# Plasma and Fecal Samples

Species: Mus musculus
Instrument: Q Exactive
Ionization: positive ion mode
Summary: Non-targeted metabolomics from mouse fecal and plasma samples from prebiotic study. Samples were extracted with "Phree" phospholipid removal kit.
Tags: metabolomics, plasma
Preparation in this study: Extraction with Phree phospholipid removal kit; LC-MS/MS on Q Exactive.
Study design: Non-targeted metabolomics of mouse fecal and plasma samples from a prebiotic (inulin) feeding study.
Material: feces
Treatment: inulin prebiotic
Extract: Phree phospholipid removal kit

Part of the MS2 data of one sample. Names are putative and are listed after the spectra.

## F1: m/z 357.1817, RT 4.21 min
82.066 : 6 (C5H8N+); 84.081 : 100 (C5H10N+); 96.045 : 15 (C5H6NO+); 120.081 : 9 (C8H10N+); 130.087 : 11 (C6H12NO2+); 146.060 : 6 (C9H8NO+); 147.115 : 7; 166.086 : 5 (C9H12NO2+ loss of C11H13NO2); 229.143 : 5 (C12H21O4+ loss of C8H4N2); 293.165 : 4 (C19H21N2O+ loss of CH2O2 + H2O); 294.206 : 25; 311.175 : 14 (C19H23N2O2+ loss of CH2O2); 357.182 : 49 (precursor)
## F2: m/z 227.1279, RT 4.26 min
81.071 : 20 (C6H9+ loss of C6H10O4); 93.071 : 17 (C7H9+ loss of C5H10O4); 95.086 : 15 (C7H11+ loss of C5H8O4); 107.050 : 24 (C7H7O+ loss of C5H12O3); 107.086 : 39 (C8H11+ loss of C4H8O4); 109.102 : 18 (C8H13+ loss of C4H6O4); 121.102 : 33 (C9H13+ loss of C3H6O4); 131.086 : 20 (C10H11+ loss of C2H8O4); 135.117 : 17 (C10H15+ loss of C2H4O4); 145.101 : 35 (C11H13+ loss of CH6O4); 149.096 : 15 (C10H13O+ loss of C2H6O3); 155.086 : 16 (C12H11+ loss of H8O4); 163.112 : 38 (C11H15O+ loss of CH2O2 + H2O); 163.148 : 69; 167.071 : 20 (C9H11O3+ loss of C3H8O); 173.096 : 40 (C12H13O+ loss of 3 H2O); 181.122 : 16 (C11H17O2+ loss of CH2O2); 191.107 : 100 (C12H15O2+ loss of 2 H2O); 191.143 : 19; 209.118 : 25 (C12H17O3+ loss of H2O); 209.154 : 42; 227.128 : 28 (precursor)
## F3: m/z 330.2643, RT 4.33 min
81.070 : 1 (C6H9+); 86.097 : 1 (C5H12N+); 95.086 : 2 (C7H11+); 97.102 : 4 (C7H13+); 137.133 : 2 (C10H17+ loss of C8H19NO4); 140.107 : 1 (C8H14NO+ loss of C10H22O3); 155.143 : 5 (C10H19O+ loss of C8H17NO3); 158.118 : 2 (C8H16NO2+ loss of C10H20O2); 210.149 : 1; 266.212 : 2 (C16H28NO2+ loss of C2H8O2); 268.227 : 3 (C16H30NO2+ loss of C2H6O2); 276.232 : 1 (C18H30NO+ loss of 3 H2O); 284.222 : 6 (C16H30NO3+ loss of C2H6O); 294.243 : 18 (C18H32NO2+ loss of 2 H2O); 312.253 : 23 (C18H34NO3+ loss of H2O); 330.264 : 100 (precursor)
## F4: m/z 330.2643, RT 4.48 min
81.071 : 2 (C6H9+); 86.061 : 2 (C4H8NO+); 86.097 : 3 (C5H12N+); 95.086 : 3 (C7H11+); 98.097 : 2 (C6H12N+); 116.107 : 2 (C6H14NO+); 130.123 : 4 (C7H16NO+); 140.107 : 3 (C8H14NO+ loss of C10H22O3); 144.102 : 8 (C7H14NO2+ loss of C11H22O2); 158.118 : 5 (C8H16NO2+ loss of C10H20O2); 172.133 : 3 (C9H18NO2+ loss of C9H18O2); 210.149 : 3; 266.212 : 2 (C16H28NO2+ loss of C2H8O2); 268.227 : 3 (C16H30NO2+ loss of C2H6O2); 270.085 : 3; 284.222 : 9 (C16H30NO3+ loss of C2H6O); 294.171 : 7; 294.243 : 17 (C18H32NO2+ loss of 2 H2O); 312.095 : 2; 312.185 : 2; 312.253 : 19 (C18H34NO3+ loss of H2O); 330.264 : 100 (precursor)
## F5: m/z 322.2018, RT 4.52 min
86.097 : 1 (C5H12N+); 134.097 : 1 (C9H12N+ loss of C9H16O4); 148.112 : 1 (C10H14N+ loss of C8H14O4); 163.059 : 1; 258.185 : 2 (C17H24NO+ loss of CH2O2 + H2O); 259.116 : 1; 276.143 : 1; 276.196 : 15 (C17H26NO2+ loss of CH2O2); 286.127 : 2; 304.191 : 13 (C18H26NO3+ loss of H2O); 322.201 : 100 (precursor)
## F6: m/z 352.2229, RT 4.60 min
107.061 : 16 (C6H7N2+); 175.123 : 50 (C11H15N2+ loss of C7H15NO4); 177.139 : 8 (C11H17N2+ loss of C7H13NO4); 193.134 : 11 (C11H17N2O+ loss of C7H13NO3); 288.207 : 5 (C17H26N3O+ loss of CH2O2 + H2O); 334.212 : 100 (C18H28N3O3+ loss of H2O); 352.220 : 45 (precursor)
## F7: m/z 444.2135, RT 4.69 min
84.082 : 3 (C5H10N+); 86.097 : 7 (C5H12N+); 116.071 : 5 (C5H10NO2+); 118.087 : 14 (C5H12NO2+); 120.081 : 2 (C8H10N+); 167.058 : 2; 183.077 : 2 (C8H11N2O3+); 184.043 : 2; 199.048 : 5 (C8H9NO5+•); 211.122 : 2; 241.134 : 2 (C15H17N2O+); 285.123 : 10 (C16H17N2O3+ loss of C7H13NO3); 330.145 : 2 (C17H20N3O4+ loss of C6H10O2); 331.129 : 44 (C17H19N2O5+ loss of C6H11NO); 398.208 : 6 (C22H28N3O4+ loss of CH2O2); 444.213 : 100 (precursor)
## F8: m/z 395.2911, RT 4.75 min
79.055 : 5 (C6H7+); 81.071 : 7 (C6H9+); 84.081 : 5 (C5H10N+); 93.070 : 8 (C7H9+); 95.050 : 4 (C6H7O+); 95.086 : 7 (C7H11+); 107.086 : 6 (C8H11+); 109.102 : 5 (C8H13+); 121.101 : 9 (C9H13+); 147.081 : 6 (C10H11O+); 149.133 : 4 (C11H17+); 175.076 : 5 (C11H11O2+); 225.164 : 7; 243.175 : 7; 253.159 : 8; 271.169 : 8; 342.243 : 18 (C22H32NO2+ loss of 2 H2O + NH3); 359.269 : 25 (C22H35N2O2+ loss of 2 H2O); 360.253 : 14 (C22H34NO3+ loss of H2O + NH3); 377.280 : 100 (C22H37N2O3+ loss of H2O); 395.291 : 60 (precursor)
## F9: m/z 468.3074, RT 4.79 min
110.072 : 66 (C5H8N3+); 156.077 : 100 (C6H10N3O2+); 468.309 : 23 (precursor)
## F10: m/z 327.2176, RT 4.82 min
79.055 : 13 (C6H7+); 81.071 : 31 (C6H9+); 93.070 : 19 (C7H9+); 95.086 : 22 (C7H11+); 99.081 : 16 (C6H11O+); 105.070 : 11 (C8H9+); 107.086 : 18 (C8H11+); 109.065 : 12 (C7H9O+); 109.102 : 13 (C8H13+); 119.086 : 18 (C9H11+); 121.102 : 15 (C9H13+); 123.081 : 27 (C8H11O+); 125.096 : 17 (C8H13O+); 131.086 : 13 (C10H11+ loss of C8H20O5); 133.101 : 13 (C10H13+ loss of C8H18O5); 135.081 : 12 (C9H11O+ loss of C9H20O4); 137.096 : 13 (C9H13O+ loss of C9H18O4); 149.096 : 19 (C10H13O+ loss of C8H18O4); 168.066 : 20; 273.185 : 39 (C18H25O2+ loss of 3 H2O); 291.196 : 100 (C18H27O3+ loss of 2 H2O); 309.207 : 12 (C18H29O4+ loss of H2O)
## F11: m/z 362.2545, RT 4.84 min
81.071 : 48 (C6H9+); 93.070 : 20 (C7H9+); 95.050 : 25 (C6H7O+); 95.086 : 17 (C7H11+); 107.086 : 22 (C8H11+); 109.102 : 21 (C8H13+); 119.086 : 18 (C9H11+); 121.101 : 26 (C9H13+); 123.081 : 23 (C8H11O+); 125.096 : 23 (C8H13O+); 137.096 : 57 (C9H13O+); 147.117 : 38 (C11H15+); 155.107 : 20 (C9H15O2+); 163.112 : 19 (C11H15O+ loss of C7H21NO5); 165.128 : 29 (C11H17O+ loss of C7H19NO5); 173.117 : 56 (C9H17O3+ loss of C9H19NO3); 189.112 : 21 (C9H17O4+ loss of C9H19NO2); 193.122 : 22 (C12H17O2+ loss of C6H19NO4); 211.133 : 34; 273.185 : 36 (C18H25O2+ loss of H11NO4); 291.195 : 100 (C18H27O3+ loss of H9NO3); 309.206 : 86 (C18H29O4+ loss of 2 H2O + NH3)
## F12: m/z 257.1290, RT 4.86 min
84.081 : 57 (C5H10N+ loss of C10H7NO2); 146.060 : 19 (C9H8NO+ loss of C6H9NO); 257.129 : 100 (precursor)

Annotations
F1 (357.1817): C20H25N2O4+; most likely C20H24N2O4 as [M+H]+. No structure assigned.
F2 (227.1279): Ion formula C12H19O4+; adduct and structure open.
F3 (330.2643): C18H36NO4+; most likely C18H35NO4 as [M+H]+. No structure assigned.
F4 (330.2643): Ion formula C18H36NO4+; adduct and structure open.
F5 (322.2018): Ion formula C18H28NO4+; adduct and structure open.
F6 (352.2229): C18H30N3O4+; most likely C18H29N3O4 as [M+H]+. No structure assigned.
F7 (444.2135): Level 4: C23H29N3O6 | [M+H]+.
F8 (395.2911): C22H39N2O4+; most likely C22H38N2O4 as [M+H]+. No structure assigned.
F9 (468.3074): C24H42N3O6+; most likely C24H41N3O6 as [M+H]+. No structure assigned.
F10 (327.2176): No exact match. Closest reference: FA 18:2;O3 ([M+H-H2O]+ 311.2217), shifted by +15.9949 (+O). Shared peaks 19, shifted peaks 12. Ion formula C18H31O5+. The formula is firmer than the structure.
F11 (362.2545): Ion formula C18H36NO6+; adduct and structure open.
F12 (257.1290): Ion formula C15H17N2O2+; adduct and structure open.
